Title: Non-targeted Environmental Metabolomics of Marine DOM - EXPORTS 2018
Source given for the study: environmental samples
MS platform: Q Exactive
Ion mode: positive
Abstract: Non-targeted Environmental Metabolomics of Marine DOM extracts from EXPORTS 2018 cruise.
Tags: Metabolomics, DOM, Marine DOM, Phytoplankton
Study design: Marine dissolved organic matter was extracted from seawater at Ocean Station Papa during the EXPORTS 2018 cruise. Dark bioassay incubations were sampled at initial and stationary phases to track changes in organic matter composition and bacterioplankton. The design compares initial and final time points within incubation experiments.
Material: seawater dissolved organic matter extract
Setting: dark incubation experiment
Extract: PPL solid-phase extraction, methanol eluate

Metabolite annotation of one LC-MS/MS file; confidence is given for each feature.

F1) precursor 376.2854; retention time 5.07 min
160.1128 (32, C11H14N+), 186.1280 (24, C13H16N+), 214.1591 (28, C15H20N+), 295.1179 (31), 323.1488 (28), 341.1198 (23), 358.1308 (21), 358.1679 (27), 358.2753 (39, C23H36NO2+ loss of H2O), 376.2856 (999, C23H38NO3+ (precursor))
Assignment: The ion is C23H38NO3+. Estimated probability 0.91.

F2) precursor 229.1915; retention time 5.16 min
86.0603 (55, C4H8NO+), 88.1123 (263, C5H14N+), 114.0552 (64, C5H8NO2+), 114.0915 (624, C6H12NO+), 142.0865 (962, C7H12NO2+ loss of C5H13N), 156.1385 (247, C9H18NO+ loss of C3H7NO), 170.1541 (517, C10H20NO+ loss of C2H5NO), 184.1334 (341, C10H18NO2+ loss of C2H7N), 198.1491 (999, C11H20NO2+ loss of CH5N), 229.1925 (215, C12H25N2O2+ (precursor))
Assignment: The ion is C12H25N2O2+. Estimated probability 1.00.

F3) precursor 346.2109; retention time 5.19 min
100.1123 (733, C6H14N+), 202.0806 (117), 209.1653 (352, C12H21N2O+), 227.1758 (362, C12H23N2O2+), 230.0759 (125), 265.1440 (36), 293.1392 (50), 311.1131 (46), 311.1497 (54), 346.2089 (999, C17H29N3NaO3+ (precursor))
Assignment: The ion is C17H29N3NaO3+. Another ion of the same compound would help confirm this. Estimated probability 0.95.

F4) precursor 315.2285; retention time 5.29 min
114.0915 (910, C6H12NO+), 156.1386 (468, C9H18NO+), 183.1496 (42, C10H19N2O+), 184.1334 (999, C10H18NO2+), 198.1491 (58, C11H20NO2+), 214.1442 (46, C11H20NO3+), 242.1392 (96, C12H20NO4+ loss of C4H11N), 315.2269 (310, C16H31N2O4+ (precursor))
Assignment: C16H31N2O4+; most likely C16H30N2O4 as [M+H]+. No structure assigned. Class: Fatty Acyls. Estimated probability 0.99.
Candidates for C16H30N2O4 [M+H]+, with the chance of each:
  21% CCCCNC(=O)CCCCC(=O)NCCCCCC(=O)O (in silico)
  79% something else

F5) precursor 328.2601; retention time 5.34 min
88.1122 (84, C5H14N+), 96.0809 (75, C6H10N+), 114.0915 (879, C6H12NO+), 131.1180 (86, C6H15N2O+), 170.1541 (492, C10H20NO+), 198.1490 (999, C11H20NO2+), 206.1178 (64), 224.1284 (99), 241.1550 (280, C12H21N2O3+ loss of C5H13N), 328.2600 (471, C17H34N3O3+ (precursor))
Assignment: C17H34N3O3+; most likely C17H33N3O3 as [M+H]+. No structure assigned. Estimated probability 0.94.
